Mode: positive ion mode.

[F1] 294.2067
221.1176 100 C13H17O3+ loss of C4H11N
203.1068 38
161.0964 33 C11H13O+
165.0549 20 C9H9O3+
175.1120 8 C12H15O+
179.1069 7 C11H15O2+
277.1802 4
Which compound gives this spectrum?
Composition C17H28NO3+; not identified further. RT = 13.6 min

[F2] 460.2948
363.3111 100 C20H43O5+ loss of H3NO3S
89.0599 77 C4H9O2+
133.0862 37 C6H13O3+
195.1229 35 C8H19O5+
177.1124 9 C8H17O4+
85.1013 8 C6H13+
107.0705 6 C4H11O3+
151.0968 5 C6H15O4+
257.2483 4 C16H33O2+
90.9768 4
Best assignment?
C20H46NO8S+; most likely C20H42O8S as [M+NH4]+. No structure assigned. Likely class: Organic sulfuric acids and derivatives. RT = 13.0 min.
Ranked candidates for C20H42O8S [M+NH4]+: CCCCCCCCCCCCOCCOCCOCCOCCOS(=O)(=O)O 30% | something else 70%

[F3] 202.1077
202.1076 100 C9H16NO4+ precursor
130.0864 85 C6H12NO2+ loss of C3H4O2
144.1022 9 C7H14NO2+ loss of C2H2O2
150.9755 9
151.9798 7
179.0068 6
156.1022 4 C8H14NO2+ loss of CH2O2
84.0811 3 C5H10N+
98.0964 2
178.9881 2
Annotation?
Composition C9H16NO4+; not identified further. RT = 13.0 min

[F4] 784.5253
285.2426 100 C17H33O3+
313.2740 98 C19H37O3+
523.4725 72 C33H63O4+
95.0857 24 C7H11+
109.1013 16 C8H13+
81.0701 14 C6H9+
211.2060 12 C14H27O+
85.1014 12 C6H13+
83.0857 10 C6H11+
539.2899 10 C25H47O10S+
Identity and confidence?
Fragments are those of a sulfoquinovosyldiacylglycerol. Mass fits SQDG 14:0_16:0, C39H74O12S, as [M+NH4]+. RT = 13.0 min

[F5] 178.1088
137.0824 100 C6H9N4+ loss of C2H3N
178.1089 77 C8H12N5+ precursor
161.0824 75 C8H9N4+ loss of NH3
96.0557 35 C4H6N3+ loss of C4H6N2
95.0605 32 C5H7N2+ loss of C3H5N3
110.0713 23 C5H8N3+ loss of C3H4N2
136.0870 22 C7H10N3+ loss of CH2N2
120.0558 19 C6H6N3+ loss of C2H6N2
151.0981 14 C7H11N4+ loss of HCN
124.0869 11 C6H10N3+ loss of C2H2N2
What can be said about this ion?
Composition C8H12N5+; not identified further. RT = 12.9 min

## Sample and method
Source given for the study: Ocean Environmental Samples
Acquired on: Q Exactive
Method: Q Exactive LC-MS
Data set: 220420 PlumesBlooms EnvMetabOrbi
